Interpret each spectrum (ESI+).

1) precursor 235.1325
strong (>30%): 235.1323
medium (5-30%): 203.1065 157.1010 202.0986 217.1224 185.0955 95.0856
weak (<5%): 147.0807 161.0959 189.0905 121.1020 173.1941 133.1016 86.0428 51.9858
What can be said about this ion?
The ion is C14H19O3+. Retention time: 5.5 min.
Fragment ions: 95.0856 C7H11+; 121.1020 C9H13+; 133.1016 C10H13+; 147.0807 C10H11O+; 157.1010 C12H13+; 161.0959 C11H13O+; 185.0955 C13H13O+; 189.0905 C12H13O2+; 202.0986 C13H14O2+•; 203.1065 C13H15O2+; 217.1224 C14H17O2+; 235.1323 C14H19O3+ precursor

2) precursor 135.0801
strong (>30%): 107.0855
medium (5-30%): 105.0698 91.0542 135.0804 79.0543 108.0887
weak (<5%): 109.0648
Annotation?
The ion is C9H11O+. Retention time: 5.5 min.
Fragment ions: 79.0543 C6H7+; 91.0542 C7H7+; 105.0698 C8H9+; 107.0855 C8H11+; 109.0648 C7H9O+; 135.0804 C9H11O+ precursor

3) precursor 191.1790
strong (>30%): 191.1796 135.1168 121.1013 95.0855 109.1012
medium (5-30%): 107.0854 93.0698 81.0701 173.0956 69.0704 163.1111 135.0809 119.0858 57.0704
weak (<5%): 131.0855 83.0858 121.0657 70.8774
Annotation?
The ion is C14H23+. Retention time: 5.6 min.
Fragment ions: 57.0704 C4H9+; 69.0704 C5H9+; 81.0701 C6H9+; 83.0858 C6H11+; 93.0698 C7H9+; 95.0855 C7H11+; 107.0854 C8H11+; 109.1012 C8H13+; 119.0858 C9H11+; 121.1013 C9H13+; 135.1168 C10H15+; 191.1796 C14H23+ precursor

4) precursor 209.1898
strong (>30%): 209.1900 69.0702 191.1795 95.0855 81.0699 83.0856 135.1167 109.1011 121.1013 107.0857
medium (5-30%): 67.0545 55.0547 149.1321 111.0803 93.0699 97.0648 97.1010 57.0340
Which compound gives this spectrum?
The ion is C14H25O+. Retention time: 5.7 min.
Fragment ions: 55.0547 C4H7+; 57.0340 C3H5O+; 67.0545 C5H7+; 69.0702 C5H9+; 81.0699 C6H9+; 83.0856 C6H11+; 93.0699 C7H9+; 95.0855 C7H11+; 97.0648 C6H9O+; 97.1010 C7H13+; 107.0857 C8H11+; 109.1011 C8H13+; 111.0803 C7H11O+; 121.1013 C9H13+; 135.1167 C10H15+; 149.1321 C11H17+; 191.1795 C14H23+; 209.1900 C14H25O+ precursor

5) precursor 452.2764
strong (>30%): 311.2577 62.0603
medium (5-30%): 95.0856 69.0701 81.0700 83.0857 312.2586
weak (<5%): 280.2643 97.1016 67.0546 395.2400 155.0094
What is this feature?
Lipid: LPE 16:1 (C21H42NO7P, [M+H]+). Retention time: 5.7 min.
Fragment ions: 62.0603 C2H8NO+; 69.0701 C5H9+; 81.0700 C6H9+; 83.0857 C6H11+; 95.0856 C7H11+; 280.2643 C18H34NO+; 311.2577 C19H35O3+

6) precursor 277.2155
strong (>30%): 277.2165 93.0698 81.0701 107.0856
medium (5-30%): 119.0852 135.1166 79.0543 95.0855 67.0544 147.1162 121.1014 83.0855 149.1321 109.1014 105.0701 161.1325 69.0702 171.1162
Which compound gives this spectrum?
The ion is C18H29O2+. Retention time: 5.8 min.
Fragment ions: 67.0544 C5H7+; 69.0702 C5H9+; 79.0543 C6H7+; 81.0701 C6H9+; 83.0855 C6H11+; 93.0698 C7H9+; 95.0855 C7H11+; 105.0701 C8H9+; 107.0856 C8H11+; 109.1014 C8H13+; 119.0852 C9H11+; 121.1014 C9H13+; 135.1166 C10H15+; 147.1162 C11H15+; 149.1321 C11H17+; 161.1325 C12H17+; 277.2165 C18H29O2+ precursor

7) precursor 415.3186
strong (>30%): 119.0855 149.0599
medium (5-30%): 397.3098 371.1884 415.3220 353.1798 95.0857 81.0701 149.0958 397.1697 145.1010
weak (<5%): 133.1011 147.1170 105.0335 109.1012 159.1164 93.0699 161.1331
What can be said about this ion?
The ion is C27H43O3+. Retention time: 5.8 min.
Fragment ions: 81.0701 C6H9+; 95.0857 C7H11+; 105.0335 C7H5O+; 109.1012 C8H13+; 119.0855 C9H11+; 133.1011 C10H13+; 145.1010 C11H13+; 147.1170 C11H15+; 149.0599 C9H9O2+; 149.0958 C10H13O+; 397.3098 C27H41O2+; 415.3220 C27H43O3+ precursor
Structure candidates, most likely first: CC(CCCC(C)C1CCC2C3=CC=C4CC(O)CCC4(C)C3CCC21C)C(=O)O as [M+H]+, p=7%; trihydroxycholestanoic acid, CC(CCCC(C)C1CCC2C3C(O)CC4CC(O)CCC4(C)C3CC(O)C12C)C(=O)O as [M+H-2H2O]+, p=5%; none of these, p=88%

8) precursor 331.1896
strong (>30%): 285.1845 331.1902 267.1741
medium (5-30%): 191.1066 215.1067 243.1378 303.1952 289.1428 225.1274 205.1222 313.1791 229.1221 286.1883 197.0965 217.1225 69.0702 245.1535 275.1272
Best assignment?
Neutral formula C20H26O4 ([M+H]+); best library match carnosol, SMILES CC(C)c1cc2c(c(O)c1O)C13CCCC(C)(C)C1CC2OC3=O. Retention time: 5.9 min.
Fragment ions: 191.1066 C12H15O2+; 197.0965 C14H13O+; 205.1222 C13H17O2+; 215.1067 C14H15O2+; 217.1225 C14H17O2+; 225.1274 C16H17O+; 229.1221 C15H17O2+; 243.1378 C16H19O2+; 245.1535 C16H21O2+; 267.1741 C19H23O+; 275.1272 C16H19O4+; 285.1845 C19H25O2+; 289.1428 C17H21O4+; 303.1952 C19H27O3+; 313.1791 C20H25O3+; 331.1902 C20H27O4+ precursor

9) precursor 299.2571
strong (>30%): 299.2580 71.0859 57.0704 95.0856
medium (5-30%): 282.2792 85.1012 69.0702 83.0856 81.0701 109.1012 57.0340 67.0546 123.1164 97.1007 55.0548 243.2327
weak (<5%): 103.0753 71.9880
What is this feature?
The ion is C18H35O3+. Likely class: Glycerolipids. Retention time: 5.9 min.
Fragment ions: 55.0548 C4H7+; 57.0340 C3H5O+; 57.0704 C4H9+; 67.0546 C5H7+; 69.0702 C5H9+; 71.0859 C5H11+; 81.0701 C6H9+; 83.0856 C6H11+; 85.1012 C6H13+; 95.0856 C7H11+; 97.1007 C7H13+; 103.0753 C5H11O2+; 109.1012 C8H13+; 123.1164 C9H15+; 243.2327 C15H31O2+; 299.2580 C18H35O3+ precursor

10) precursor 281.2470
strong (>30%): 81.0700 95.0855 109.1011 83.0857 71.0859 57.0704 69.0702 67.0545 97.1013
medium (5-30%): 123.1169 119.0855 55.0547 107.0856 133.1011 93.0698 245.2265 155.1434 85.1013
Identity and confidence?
The ion is C18H33O2+. Retention time: 6.0 min.
Fragment ions: 55.0547 C4H7+; 57.0704 C4H9+; 67.0545 C5H7+; 69.0702 C5H9+; 71.0859 C5H11+; 81.0700 C6H9+; 83.0857 C6H11+; 85.1013 C6H13+; 93.0698 C7H9+; 95.0855 C7H11+; 97.1013 C7H13+; 107.0856 C8H11+; 109.1011 C8H13+; 119.0855 C9H11+; 123.1169 C9H15+; 133.1011 C10H13+; 155.1434 C10H19O+; 245.2265 C18H29+

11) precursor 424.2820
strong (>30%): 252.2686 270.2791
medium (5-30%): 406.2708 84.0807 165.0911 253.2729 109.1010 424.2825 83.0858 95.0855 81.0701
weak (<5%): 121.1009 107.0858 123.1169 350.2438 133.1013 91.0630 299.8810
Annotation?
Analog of LPE O-16:1; mass difference -14.0157, -CH2. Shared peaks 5, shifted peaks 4. Likely C20H42NO6P, observed as [M+H]+. Most simply one CH2 fewer (demethylated form or lower homolog), position undetermined. Treat the relationship as a lead only. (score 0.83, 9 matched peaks). Retention time: 6.0 min.
Fragment ions: 81.0701 C6H9+; 83.0858 C6H11+; 84.0807 C5H10N+; 95.0855 C7H11+; 252.2686 C17H34N+; 270.2791 C17H36NO+; 406.2708 C20H41NO5P+; 424.2825 C20H43NO6P+ precursor

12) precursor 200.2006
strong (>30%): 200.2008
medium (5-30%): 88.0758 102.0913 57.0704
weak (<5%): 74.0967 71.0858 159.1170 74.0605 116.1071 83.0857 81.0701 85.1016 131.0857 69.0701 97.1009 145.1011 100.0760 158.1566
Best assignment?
C12H26NO+; most likely C12H25NO as [M+H]+. No structure assigned. Likely class: Fatty Acyls. Retention time: 6.0 min.
Fragment ions: 57.0704 C4H9+; 69.0701 C5H9+; 71.0858 C5H11+; 74.0605 C3H8NO+; 74.0967 C4H12N+; 81.0701 C6H9+; 83.0857 C6H11+; 85.1016 C6H13+; 88.0758 C4H10NO+; 97.1009 C7H13+; 100.0760 C5H10NO+; 102.0913 C5H12NO+; 116.1071 C6H14NO+; 200.2008 C12H26NO+ precursor
Structure candidates for C12H25NO [M+H]+, most likely first: Dodecanamide, CCCCCCCCCCCC(N)=O, p=38%; N,N-Dimethyldecanamide, CCCCCCCCCC(=O)N(C)C, p=6%; none of these, p=56%

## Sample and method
Organism: Homo sapiens
Instrument: Q Exactive
This injection: treatment: sleep restriction/sleep loss; material: stool; extract: ethanol-water (9:1); method: C18 reverse phase, positive mode, Q Exactive; time: visit 2
Dataset: ONR Primary - Stool
